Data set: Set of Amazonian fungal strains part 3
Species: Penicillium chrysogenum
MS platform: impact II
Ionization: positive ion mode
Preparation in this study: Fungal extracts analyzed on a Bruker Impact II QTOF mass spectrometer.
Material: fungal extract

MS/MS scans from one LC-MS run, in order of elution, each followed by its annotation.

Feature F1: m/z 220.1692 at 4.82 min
220.169 100 = C14H22NO+ precursor
202.159 50 = C14H20N+ loss of H2O
146.097 49 = C10H12N+ loss of C4H10O
131.073 46 = C9H9N+•
147.105 45 = C10H13N+•
119.073 23 = C8H9N+•
132.081 23 = C9H10N+ loss of C5H12O
117.058 21 = C8H7N+•
134.096 20 = C9H12N+ loss of C5H10O
165.115 18 = C10H15NO+•
106.066 15 = C7H8N+ loss of C7H14O
91.055 14 = C7H7+ loss of C7H15NO
133.088 12
111.044 12
-> C14H22NO+; most likely C14H21NO as [M+H]+. No structure assigned.

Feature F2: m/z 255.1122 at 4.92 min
237.103 100 = C15H13N2O+ loss of H2O
182.084 81 = C12H10N2+•
255.113 81 = C15H15N2O2+ precursor
209.108 62 = C14H13N2+ loss of CH2O2
154.065 56 = C11H8N+ loss of C4H7NO2
181.076 52 = C12H9N2+ loss of C3H6O2
168.069 14 = C11H8N2+•
183.088 14
115.055 13 = C9H7+ loss of C6H8N2O2
80.050 12 = C5H6N+ loss of C10H9NO2
155.070 11
110.060 11 = C6H8NO+ loss of C9H7NO
141.055 11
83.012 10 = C4H3O2+ loss of C11H12N2
-> C15H15N2O2+; most likely C15H14N2O2 as [M+H]+. No structure assigned.
Structure candidates for C15H14N2O2 [M+H]+, most likely first: O=C(O)CCCc1nccc2c1[nH]c1ccccc12 (in silico), p=0.14 | CC(Cc1nccc2c1[nH]c1ccccc12)C(=O)O (in silico), p=0.04 | not listed, p=0.82

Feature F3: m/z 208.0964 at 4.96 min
110.060 100 = C6H8NO+ loss of C5H6O2
80.049 98 = C5H6N+ loss of C6H8O3
108.045 55 = C6H6NO+ loss of C5H8O2
136.040 48 = C7H6NO2+ loss of C4H8O
70.065 33 = C4H8N+ loss of C7H6O3
92.050 29 = C6H6N+ loss of C5H8O3
148.076 29 = C9H10NO+ loss of C2H4O2
120.081 28 = C8H10N+ loss of C3H4O3
176.071 27 = C10H10NO2+ loss of CH4O
132.046 20
65.039 18 = C5H5+ loss of C6H9NO3
122.060 15 = C7H8NO+ loss of C4H6O2
101.060 15 = C5H9O2+ loss of C6H5NO
83.049 14 = C5H7O+ loss of C6H7NO2
-> Composition C11H14NO3+; not identified further.

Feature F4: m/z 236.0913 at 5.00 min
218.081 100 = C12H12NO3+ loss of H2O
147.068 28 = C9H9NO+•
219.085 13
190.087 7 = C11H12NO2+ loss of CH2O2
175.063 6
146.060 6 = C9H8NO+ loss of C3H6O3
160.076 5 = C10H10NO+ loss of C2H4O3
118.065 5 = C8H8N+ loss of C4H6O4
188.070 4
134.060 4
91.054 4
236.093 3 = C12H14NO4+ precursor
-> C12H14NO4+; most likely C12H13NO4 as [M+H]+. No structure assigned.
Structure candidates for C12H13NO4 [M+H]+, most likely first: 3-(hydroxymethyl)-5-methoxy-1,2-dimethylindole-4,7-dione, COC1=CC(=O)c2c(c(CO)c(C)n2C)C1=O, p=0.10 | not listed, p=0.90

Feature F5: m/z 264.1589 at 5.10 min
120.081 100 = C8H10N+ loss of C7H12O3
264.159 43 = C15H22NO3+ precursor
103.054 34 = C8H7+ loss of C7H15NO3
123.069 30 = C7H9NO+•
124.076 14 = C7H10NO+ loss of C8H12O2
121.085 9
91.055 8 = C7H7+ loss of C8H15NO3
94.066 7
165.074 6
220.134 4 = C13H18NO2+ loss of C2H4O
93.071 4
122.060 4
-> C15H22NO3+; most likely C15H21NO3 as [M+H]+. No structure assigned.

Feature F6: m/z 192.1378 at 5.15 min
108.081 100 = C7H10N+ loss of C5H8O
137.084 81 = C8H11NO+•
192.139 79 = C12H18NO+ precursor
94.065 40 = C6H8N+ loss of C6H10O
109.088 14
136.076 9 = C8H10NO+ loss of C4H8
138.087 6
93.057 6
148.076 5 = C9H10NO+ loss of C3H8
135.105 4
-> C12H18NO+; most likely C12H17NO as [M+H]+. No structure assigned.

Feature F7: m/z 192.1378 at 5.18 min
108.081 100 = C7H10N+ loss of C5H8O
192.138 83 = C12H18NO+ precursor
137.084 79 = C8H11NO+•
94.065 36 = C6H8N+ loss of C6H10O
109.087 15
136.076 8 = C8H10NO+ loss of C4H8
93.057 6
138.087 5
148.076 4
-> C12H18NO+; most likely C12H17NO as [M+H]+. No structure assigned.

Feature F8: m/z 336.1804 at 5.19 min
152.071 100 = C8H10NO2+ loss of C10H16O3
94.065 76 = C6H8N+
336.180 72 = C18H26NO5+ precursor
208.133 50 = C12H18NO2+ loss of C6H8O3
334.164 36
148.112 28 = C10H14N+ loss of C8H12O5
150.128 23 = C10H16N+ loss of C8H10O5
122.061 21 = C7H8NO+
120.044 21 = C7H6NO+
316.155 16
92.050 14 = C6H6N+
138.054 13 = C7H8NO2+ loss of C11H18O3
176.106 13 = C11H14NO+ loss of C7H12O4
153.074 12
-> C18H26NO5+; most likely C18H25NO5 as [M+H]+. No structure assigned.

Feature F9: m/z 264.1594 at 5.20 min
120.081 100 = C8H10N+ loss of C7H12O3
264.159 60 = C15H22NO3+ precursor
123.068 42 = C7H9NO+•
103.054 29 = C8H7+ loss of C7H15NO3
124.076 21 = C7H10NO+ loss of C8H12O2
91.054 17 = C7H7+ loss of C8H15NO3
94.065 12 = C6H8N+ loss of C9H14O3
122.060 10 = C7H8NO+ loss of C8H14O2
93.070 8 = C7H9+ loss of C8H13NO3
115.055 7 = C9H7+ loss of C6H15NO3
95.049 7 = C6H7O+ loss of C9H15NO2
220.132 6 = C13H18NO2+ loss of C2H4O
79.055 6 = C6H7+ loss of C9H15NO3
166.085 6 = C9H12NO2+ loss of C6H10O
-> C15H22NO3+; most likely C15H21NO3 as [M+H]+. No structure assigned.

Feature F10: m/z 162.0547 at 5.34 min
162.055 100 = C9H8NO2+ precursor
89.039 33 = C7H5+ loss of C2H3NO2
116.050 16 = C8H6N+ loss of CH2O2
144.045 15 = C9H6NO+ loss of H2O
63.023 7 = C5H3+ loss of C4H5NO2
91.055 7 = C7H7+ loss of C2HNO2
120.045 6 = C7H6NO+ loss of C2H2O
115.054 6
105.069 5
90.035 4 = C6H4N+ loss of C3H4O2
117.057 4 = C8H7N+•
80.054 3
117.070 3
100.018 2
-> C9H8NO2+; most likely C9H7NO2 as [M+H]+. No structure assigned.
Structure candidates for C9H7NO2 [M+H]+, most likely first: 2,4-Quinolinediol, Oc1cc(O)c2ccccc2n1, p=0.27 | 2,8-Quinolinediol, O=c1ccc2cccc(O)c2[nH]1, p=0.03 | not listed, p=0.70

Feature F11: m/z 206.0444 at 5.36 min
188.034 100 = C10H6NO3+ loss of H2O
206.045 24 = C10H8NO4+ precursor
81.034 23 = C5H5O+ loss of C5H3NO3
160.039 21 = C9H6NO2+ loss of CH2O2
125.024 15 = C6H5O3+ loss of C4H3NO
148.040 13 = C8H6NO2+ loss of C2H2O2
189.039 10
69.033 9 = C4H5O+ loss of C6H3NO3
83.013 9 = C4H3O2+ loss of C6H5NO2
107.050 8 = C7H7O+ loss of C3HNO3
120.044 8 = C7H6NO+ loss of C3H2O3
91.055 7 = C7H7+ loss of C3HNO4
79.054 7
187.087 7
-> C10H8NO4+; most likely C10H7NO4 as [M+H]+. No structure assigned.

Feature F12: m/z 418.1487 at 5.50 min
121.065 100 = C8H9O+
354.133 83 = C20H20NO5+ loss of CH2O2 + H2O
418.149 63 = C21H24NO8+ precursor
372.144 63 = C20H22NO6+ loss of CH2O2
93.070 42 = C7H9+
146.060 41 = C9H8NO+
119.049 39 = C8H7O+
91.054 36 = C7H7+
326.139 34 = C19H20NO4+ loss of C2H4O4
200.107 29 = C13H14NO+
400.139 24 = C21H22NO7+ loss of H2O
172.112 21 = C12H14N+
355.137 14
382.129 12 = C21H20NO6+ loss of 2 H2O
-> Composition C21H24NO8+; not identified further.

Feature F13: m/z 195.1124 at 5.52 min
106.066 100 = C7H8N+ loss of C3H7NO2
195.112 92 = C10H15N2O2+ precursor
93.057 61 = C6H7N+•
149.108 44 = C9H13N2+ loss of CH2O2
80.049 32 = C5H6N+ loss of C5H9NO2
121.077 28 = C7H9N2+ loss of C3H6O2
135.092 23 = C8H11N2+ loss of C2H4O2
150.115 23 = C9H14N2+•
94.065 23 = C6H8N+ loss of C4H7NO2
92.050 19 = C6H6N+ loss of C4H9NO2
136.100 14 = C8H12N2+•
107.073 13 = C7H9N+•
105.070 10 = C8H9+ loss of C2H6N2O2
79.055 10 = C6H7+ loss of C4H8N2O2
-> Composition C10H15N2O2+; not identified further.

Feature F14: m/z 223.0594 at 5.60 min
83.013 100 = C4H3O2+ loss of C7H8O3
121.029 50 = C7H5O2+ loss of C4H6O3
177.055 36 = C10H9O3+ loss of CH2O2
223.060 27 = C11H11O5+ precursor
149.024 22 = C8H5O3+ loss of C3H6O2
115.054 17 = C9H7+ loss of C2H4O5
68.997 16 = C3HO2+ loss of C8H10O3
115.039 15 = C5H7O3+ loss of C6H4O2
91.055 14 = C7H7+ loss of C4H4O5
149.060 11 = C9H9O2+ loss of C2H2O3
77.039 10 = C6H5+ loss of C5H6O5
103.054 10 = C8H7+ loss of C3H4O5
65.039 9 = C5H5+ loss of C6H6O5
121.065 8 = C8H9O+ loss of C3H2O4
-> C11H11O5+; most likely C11H10O5 as [M+H]+. No structure assigned.

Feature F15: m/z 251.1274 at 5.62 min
177.127 100 = C12H17O+ loss of C2H2O3
91.054 31 = C7H7+ loss of C7H12O4
105.070 27 = C8H9+ loss of C6H10O4
119.085 23 = C9H11+ loss of C5H8O4
234.022 23
135.117 23 = C10H15+ loss of C4H4O4
232.096 21
178.132 20
189.128 19 = C13H17O+ loss of CH2O3
133.102 19 = C10H13+ loss of C4H6O4
121.101 17 = C9H13+ loss of C5H6O4
192.011 17
79.055 16 = C6H7+ loss of C8H12O4
93.070 14 = C7H9+ loss of C7H10O4
-> C14H19O4+; most likely C14H18O4 as [M+H]+. No structure assigned.

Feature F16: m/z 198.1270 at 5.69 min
198.128 100 = C14H16N+ precursor
106.065 55 = C7H8N+ loss of C7H8
93.057 34 = C6H7N+•
107.072 8
92.050 8 = C6H6N+ loss of C8H10
80.050 5 = C5H6N+ loss of C9H10
79.042 3
105.070 3 = C8H9+ loss of C6H7N
79.055 3 = C6H7+ loss of C8H9N
94.064 3 = C6H8N+ loss of C8H8
77.039 2 = C6H5+ loss of C8H11N
78.034 2
111.032 2
-> C14H16N+; most likely C14H15N as [M+H]+. No structure assigned.

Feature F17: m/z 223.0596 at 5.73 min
83.013 100 = C4H3O2+ loss of C7H8O3
121.028 48 = C7H5O2+ loss of C4H6O3
177.054 29 = C10H9O3+ loss of CH2O2
149.024 26 = C8H5O3+ loss of C3H6O2
223.060 21 = C11H11O5+ precursor
68.997 17 = C3HO2+ loss of C8H10O3
91.054 14 = C7H7+ loss of C4H4O5
149.059 13 = C9H9O2+ loss of C2H2O3
115.054 13 = C9H7+ loss of C2H4O5
164.017 10
125.024 10 = C6H5O3+ loss of C5H6O2
77.039 9 = C6H5+ loss of C5H6O5
121.065 8 = C8H9O+ loss of C3H2O4
103.054 7 = C8H7+ loss of C3H4O5
-> C11H11O5+; most likely C11H10O5 as [M+H]+. No structure assigned.

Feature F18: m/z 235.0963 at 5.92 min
191.070 100 = C11H11O3+ loss of C2H4O
91.054 47 = C7H7+ loss of C6H8O4
235.096 32 = C13H15O4+ precursor
83.013 26 = C4H3O2+ loss of C9H12O2
151.040 23 = C8H7O3+ loss of C5H8O
79.055 19 = C6H7+ loss of C7H8O4
217.087 17 = C13H13O3+ loss of H2O
115.055 17
135.043 16 = C8H7O2+ loss of C5H8O2
145.066 16
77.038 15 = C6H5+ loss of C7H10O4
107.049 12 = C7H7O+ loss of C6H8O3
117.071 12 = C9H9+ loss of C4H6O4
163.075 12 = C10H11O2+ loss of C3H4O2
-> Composition C13H15O4+; not identified further.

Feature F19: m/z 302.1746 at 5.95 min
302.175 100 = C18H24NO3+ precursor
228.139 40 = C15H18NO+ loss of C3H6O2
229.146 32 = C15H19NO+•
230.153 19 = C15H20NO+ loss of C3H4O2
134.097 14 = C9H12N+ loss of C9H12O3
231.162 10 = C15H21NO+•
176.107 9 = C11H14NO+ loss of C7H10O2
120.081 9 = C8H10N+ loss of C10H14O3
186.091 8 = C12H12NO+ loss of C6H12O2
148.076 8 = C9H10NO+ loss of C9H14O2
174.092 8 = C11H12NO+ loss of C7H12O2
165.078 7 = C9H11NO2+•
300.161 7
175.100 6
-> C18H24NO3+; most likely C18H23NO3 as [M+H]+. No structure assigned.

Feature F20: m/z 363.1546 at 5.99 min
95.049 100 = C6H7O+
179.046 62 = C8H7N2O3+ loss of C10H16O3
99.045 57 = C5H7O2+
289.118 51 = C15H17N2O4+ loss of C3H6O2
108.045 45 = C6H6NO+
197.056 44 = C8H9N2O4+ loss of C10H14O2
233.117 33 = C14H17O3+ loss of C4H6N2O3
247.108 32 = C13H15N2O3+ loss of C5H8O3
67.054 31 = C5H7+
345.145 27 = C18H21N2O5+ loss of H2O
151.050 25 = C7H7N2O2+
193.062 25 = C9H9N2O3+ loss of C9H14O3
102.055 21 = C4H8NO2+
194.045 20 = C9H8NO4+ loss of C9H15NO2
-> C18H23N2O6+; most likely C18H22N2O6 as [M+H]+. No structure assigned.

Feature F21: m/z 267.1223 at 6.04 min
95.049 100 = C6H7O+ loss of C8H12O4
83.013 99 = C4H3O2+ loss of C10H16O3
91.054 37 = C7H7+ loss of C7H12O5
139.076 36 = C8H11O2+ loss of C6H8O3
67.054 32 = C5H7+
131.086 22 = C10H11+ loss of C4H8O5
149.097 22 = C10H13O+ loss of C4H6O4
175.075 20 = C11H11O2+ loss of C3H8O3
93.070 17 = C7H9+ loss of C7H10O5
175.112 15 = C12H15O+ loss of C2H4O4
231.101 15 = C14H15O3+ loss of 2 H2O
121.065 12 = C8H9O+ loss of C6H10O4
153.055 12 = C8H9O3+ loss of C6H10O2
181.050 11 = C9H9O4+ loss of C5H10O
-> C14H19O5+; most likely C14H18O5 as [M+H]+. No structure assigned.
Structure candidates for C14H18O5 [M+H]+, most likely first: 5-hydroxyvertinolide, CC=CC=CC(=O)CC(O)C1(C)OC(=O)C(C)=C1O, p=0.11 | not listed, p=0.89

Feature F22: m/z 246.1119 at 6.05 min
144.081 100 = C10H10N+ loss of C4H6O3
100.076 54 = C5H10NO+ loss of C9H6O2
246.113 38 = C14H16NO3+ precursor
228.102 35 = C14H14NO2+ loss of H2O
143.073 30 = C10H9N+•
200.107 30 = C13H14NO+ loss of CH2O2
109.052 29 = C6H7NO+•
91.055 27 = C7H7+ loss of C7H9NO3
134.060 22 = C8H8NO+ loss of C6H8O2
203.094 21 = C12H13NO2+•
186.091 21 = C12H12NO+ loss of C2H4O2
120.081 21 = C8H10N+ loss of C6H6O3
115.055 20 = C9H7+ loss of C5H9NO3
170.060 19 = C11H8NO+ loss of C3H8O2
-> Composition C14H16NO3+; not identified further.

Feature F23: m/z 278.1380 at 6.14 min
260.128 100 = C15H18NO3+ loss of H2O
146.060 19 = C9H8NO+ loss of C6H12O3
242.117 18 = C15H16NO2+ loss of 2 H2O
160.076 14 = C10H10NO+ loss of C5H10O3
276.159 14
186.055 14
206.081 13 = C11H12NO3+ loss of C4H8O
261.132 12
118.065 11 = C8H8N+ loss of C7H12O4
91.054 7 = C7H7+ loss of C8H13NO4
117.057 7
158.060 7 = C10H8NO+ loss of C5H12O3
188.071 5 = C11H10NO2+ loss of C4H10O2
216.138 5 = C14H18NO+ loss of CH2O3
-> C15H20NO4+; most likely C15H19NO4 as [M+H]+. No structure assigned.

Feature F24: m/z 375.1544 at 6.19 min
258.076 100 = C14H12NO4+ loss of C5H11NO2
304.081 83 = C15H14NO6+ loss of C4H9N
230.081 24 = C13H12NO3+ loss of C6H11NO3
358.129 21 = C19H20NO6+ loss of NH3
322.092 21
206.081 16 = C11H12NO3+ loss of C8H11NO3
375.155 15 = C19H23N2O6+ precursor
218.081 12 = C12H12NO3+ loss of C7H11NO3
216.066 11 = C12H10NO3+ loss of C7H13NO3
259.080 9
243.101 9 = C15H15O3+ loss of C4H8N2O3
270.112 8 = C16H16NO3+ loss of C3H7NO3
305.085 8
276.087 8 = C14H14NO5+ loss of C5H9NO
-> C19H23N2O6+; most likely C19H22N2O6 as [M+H]+. No structure assigned.

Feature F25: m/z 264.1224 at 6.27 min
246.113 100 = C14H16NO3+ loss of H2O
160.076 21 = C10H10NO+ loss of C4H8O3
189.079 18 = C11H11NO2+•
217.074 14 = C12H11NO3+•
161.083 13 = C10H11NO+•
247.116 12
188.071 8 = C11H10NO2+ loss of C3H8O2
264.123 8 = C14H18NO4+ precursor
91.054 7 = C7H7+ loss of C7H11NO4
146.060 7 = C9H8NO+ loss of C5H10O3
95.086 5 = C7H11+ loss of C7H7NO4
218.118 5 = C13H16NO2+ loss of CH2O2
190.085 4 = C11H12NO2+ loss of C3H6O2
115.055 3
-> C14H18NO4+; most likely C14H17NO4 as [M+H]+. No structure assigned.

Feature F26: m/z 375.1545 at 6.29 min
258.076 100 = C14H12NO4+ loss of C5H11NO2
304.082 70 = C15H14NO6+ loss of C4H9N
322.092 51
230.081 25 = C13H12NO3+ loss of C6H11NO3
206.081 17 = C11H12NO3+ loss of C8H11NO3
358.129 16 = C19H20NO6+ loss of NH3
216.066 12 = C12H10NO3+ loss of C7H13NO3
243.102 12 = C15H15O3+ loss of C4H8N2O3
375.155 12 = C19H23N2O6+ precursor
218.081 11 = C12H12NO3+ loss of C7H11NO3
259.080 10
321.108 10 = C15H17N2O6+ loss of C4H6
276.087 9 = C14H14NO5+ loss of C5H9NO
305.085 7
-> C19H23N2O6+; most likely C19H22N2O6 as [M+H]+. No structure assigned.

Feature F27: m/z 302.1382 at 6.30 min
241.110 100 = C15H15NO2+•
256.134 57 = C16H18NO2+ loss of CH2O2
302.140 39 = C17H20NO4+ precursor
184.075 38 = C12H10NO+ loss of C5H10O3
159.069 33 = C10H9NO+•
187.062 30 = C11H9NO2+•
212.071 25 = C13H10NO2+ loss of C4H10O2
130.065 24 = C9H8N+ loss of C8H12O4
213.115 21 = C14H15NO+•
257.136 13
242.113 11
259.120 11 = C15H17NO3+•
185.078 9
287.114 9
-> Formula C17H19NO4 ([M+H]+), rings plus double bonds: 9. No structure assigned.

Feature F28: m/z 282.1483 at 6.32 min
282.149 100 = C18H20NO2+ precursor
214.087 24 = C13H12NO2+ loss of C5H8
158.097 17 = C11H12N+ loss of C7H8O2
144.081 13 = C10H10N+ loss of C8H10O2
143.073 11 = C10H9N+•
95.049 8 = C6H7O+ loss of C12H13NO
198.092 6 = C13H12NO+ loss of C5H8O
186.091 6 = C12H12NO+ loss of C6H8O
67.054 5 = C5H7+
159.103 5
215.090 4
157.089 4 = C11H11N+•
134.023 4 = C7H4NO2+ loss of C11H16
130.066 3 = C9H8N+ loss of C9H12O2
-> Composition C18H20NO2+; not identified further.

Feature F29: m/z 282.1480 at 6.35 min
282.149 100 = C18H20NO2+ precursor
214.087 27 = C13H12NO2+ loss of C5H8
158.097 24 = C11H12N+ loss of C7H8O2
144.081 21 = C10H10N+ loss of C8H10O2
143.073 16 = C10H9N+•
186.092 8 = C12H12NO+ loss of C6H8O
198.092 6 = C13H12NO+ loss of C5H8O
95.049 5 = C6H7O+ loss of C12H13NO
67.054 5 = C5H7+
159.102 5
215.090 3
157.088 3 = C11H11N+•
168.081 3 = C12H10N+ loss of C6H10O2
115.055 3 = C9H7+ loss of C9H13NO2
-> Composition C18H20NO2+; not identified further.

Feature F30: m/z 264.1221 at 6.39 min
246.113 100 = C14H16NO3+ loss of H2O
95.049 20 = C6H7O+ loss of C8H11NO3
218.118 20 = C13H16NO2+ loss of CH2O2
83.013 19 = C4H3O2+ loss of C10H15NO2
264.123 17 = C14H18NO4+ precursor
247.116 16
160.076 16 = C10H10NO+ loss of C4H8O3
217.074 14 = C12H11NO3+•
91.055 12 = C7H7+ loss of C7H11NO4
189.079 11 = C11H11NO2+•
115.054 10 = C9H7+ loss of C5H11NO4
146.062 9
188.071 8 = C11H10NO2+ loss of C3H8O2
161.083 8
-> C14H18NO4+; most likely C14H17NO4 as [M+H]+. No structure assigned.
